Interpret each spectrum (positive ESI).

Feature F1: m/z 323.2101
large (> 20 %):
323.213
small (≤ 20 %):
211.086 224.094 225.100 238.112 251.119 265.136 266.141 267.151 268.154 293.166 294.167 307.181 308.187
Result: Likely formula C21H26N2O ([M+H]+, ion C21H27N2O+). RT 5.3 min.
Peaks:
  323.213 = precursor
  307.181 = C20H23N2O+ (loss of CH4)
  293.166 = C19H21N2O+ (loss of C2H6)
  267.151 = C17H19N2O+ (loss of C4H8)
  265.136 = C17H17N2O+ (loss of C4H10)
  251.119 = C16H15N2O+ (loss of C5H12)
  225.100 = C14H13N2O+ (loss of C7H14)
  211.086 = C13H11N2O+
Candidates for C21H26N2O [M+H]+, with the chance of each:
  4-(1H-benzimidazol-2-yl)-2,6-ditert-butylphenol, CC(C)(C)c1cc(-c2nc3ccccc3[nH]2)cc(C(C)(C)C)c1O (0.48)
  2-(1H-benzimidazol-2-yl)-4,6-ditert-butylphenol, CC(C)(C)c1cc(-c2nc3ccccc3[nH]2)c(O)c(C(C)(C)C)c1 (0.04)
  something else (0.48)

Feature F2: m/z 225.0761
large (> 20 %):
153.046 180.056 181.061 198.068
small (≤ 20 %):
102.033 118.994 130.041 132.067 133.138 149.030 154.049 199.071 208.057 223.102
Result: Likely formula C12H8N4O ([M+H]+, ion C12H9N4O+). RT 3.9 min.
Peaks:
  198.068 = C11H8N3O+ (loss of HCN)
  180.056 = C11H6N3+ (loss of CH3NO)
  130.041 = C7H4N3+ (loss of C5H5NO)
  102.033 = C7H4N+

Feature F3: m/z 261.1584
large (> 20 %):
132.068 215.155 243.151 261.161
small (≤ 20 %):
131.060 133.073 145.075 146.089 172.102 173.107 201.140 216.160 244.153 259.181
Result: Likely formula C15H20N2O2 ([M+H]+, ion C15H21N2O2+). RT 3.4 min.
Peaks:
  261.161 = precursor
  243.151 = C15H19N2O+ (loss of H2O)
  215.155 = C14H19N2+ (loss of CH2O2)
  201.140 = C13H17N2+ (loss of C2H4O2)
  173.107 = C11H13N2+ (loss of C4H8O2)
  145.075 = C9H9N2+
  131.060 = C8H7N2+
Candidates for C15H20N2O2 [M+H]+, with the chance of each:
  O=C(O)CCCCCCCc1nc2ccccc2[nH]1 (in silico) (0.21)
  something else (0.79)

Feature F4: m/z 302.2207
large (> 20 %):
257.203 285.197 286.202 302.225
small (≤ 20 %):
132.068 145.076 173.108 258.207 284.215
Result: Likely formula C18H27N3O ([M+H]+, ion C18H28N3O+). RT 3.8 min.
Peaks:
  302.225 = precursor
  285.197 = C18H25N2O+ (loss of NH3)
  284.215 = C18H26N3+ (loss of H2O)
  257.203 = C17H25N2+ (loss of CH3NO)
  173.108 = C11H13N2+
  145.076 = C9H9N2+
Candidates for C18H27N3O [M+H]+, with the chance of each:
  NC(=O)CCCCCCCCCCc1nc2ccccc2[nH]1 (in silico) (0.21)
  something else (0.79)

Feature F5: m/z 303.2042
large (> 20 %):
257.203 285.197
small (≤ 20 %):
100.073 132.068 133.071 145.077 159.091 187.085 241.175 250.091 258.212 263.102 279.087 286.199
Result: Likely formula C18H26N2O2 ([M+H]+, ion C18H27N2O2+). RT 4.3 min.
Peaks:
  285.197 = C18H25N2O+ (loss of H2O)
  257.203 = C17H25N2+ (loss of CH2O2)
  187.085 = C11H11N2O+
  159.091 = C10H11N2+
  145.077 = C9H9N2+
Candidates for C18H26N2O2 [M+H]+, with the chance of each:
  O=C(O)CCCCCCCCCCc1nc2ccccc2[nH]1 (in silico) (0.22)
  something else (0.78)

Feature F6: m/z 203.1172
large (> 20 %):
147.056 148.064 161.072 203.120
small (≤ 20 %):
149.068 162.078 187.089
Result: Likely formula C12H14N2O ([M+H]+, ion C12H15N2O+). RT 3.7 min.
Peaks:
  203.120 = precursor
  161.072 = C9H9N2O+ (loss of C3H6)
  147.056 = C8H7N2O+ (loss of C4H8)

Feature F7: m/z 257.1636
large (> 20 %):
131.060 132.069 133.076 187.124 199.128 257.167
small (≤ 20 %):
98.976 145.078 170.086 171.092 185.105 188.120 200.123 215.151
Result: Likely formula C16H20N2O ([M+H]+, ion C16H21N2O+). Likely class: Benzimidazoles. RT 3.3 min.
Peaks:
  257.167 = precursor
  187.124 = C12H15N2+ (loss of C4H6O)
  171.092 = C11H11N2+ (loss of C5H10O)
  133.076 = C8H9N2+
  131.060 = C8H7N2+

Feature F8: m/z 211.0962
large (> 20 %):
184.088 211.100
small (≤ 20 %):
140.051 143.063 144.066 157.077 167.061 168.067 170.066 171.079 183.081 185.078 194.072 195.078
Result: Ion formula C12H11N4+; adduct and structure open. RT 3.9 min.
Peaks:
  211.100 = precursor
  194.072 = C12H8N3+ (loss of NH3)
  184.088 = C11H10N3+ (loss of HCN)
  167.061 = C11H7N2+ (loss of CH4N2)
  157.077 = C10H9N2+ (loss of C2H2N2)
  140.051 = C10H6N+ (loss of C2H5N3)

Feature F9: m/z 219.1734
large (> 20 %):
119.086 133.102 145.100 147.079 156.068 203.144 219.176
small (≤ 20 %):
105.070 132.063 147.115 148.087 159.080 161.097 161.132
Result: Ion formula C15H23O+; adduct and structure open. RT 4.3 min.
Peaks:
  203.144 = C14H19O+ (loss of CH4)
  161.132 = C12H17+ (loss of C3H6O)
  161.097 = C11H13O+ (loss of C4H10)
  147.115 = C11H15+ (loss of C4H8O)
  147.079 = C10H11O+ (loss of C5H12)
  145.100 = C11H13+ (loss of C4H10O)
  133.102 = C10H13+ (loss of C5H10O)
  119.086 = C9H11+
  105.070 = C8H9+

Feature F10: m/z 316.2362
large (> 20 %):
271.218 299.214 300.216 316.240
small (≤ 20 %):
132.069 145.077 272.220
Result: Likely formula C19H29N3O ([M+H]+, ion C19H30N3O+). RT 4.1 min.
Peaks:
  316.240 = precursor
  299.214 = C19H27N2O+ (loss of NH3)
  271.218 = C18H27N2+ (loss of CH3NO)
  145.077 = C9H9N2+
Candidates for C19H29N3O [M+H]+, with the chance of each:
  NC(=O)CCCCCCCCCCCc1nc2ccccc2[nH]1 (in silico) (0.21)
  something else (0.79)

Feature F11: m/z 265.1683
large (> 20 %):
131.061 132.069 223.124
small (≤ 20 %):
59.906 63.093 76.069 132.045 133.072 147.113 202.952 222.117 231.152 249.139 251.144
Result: Likely formula C18H20N2 ([M+H]+, ion C18H21N2+). RT 4.5 min.
Peaks:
  249.139 = C17H17N2+ (loss of CH4)
  223.124 = C15H15N2+ (loss of C3H6)
  131.061 = C8H7N2+
Candidates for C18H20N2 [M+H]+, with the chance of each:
  2-[2-(3-propan-2-ylphenyl)ethyl]-1H-benzimidazole, CC(C)c1cccc(CCc2nc3ccccc3[nH]2)c1 (0.29)
  something else (0.71)

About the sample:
Instrument: impact
Extract: carbon solid-phase filter
Material: sea surface water
Method: injection 20 uL
Dataset: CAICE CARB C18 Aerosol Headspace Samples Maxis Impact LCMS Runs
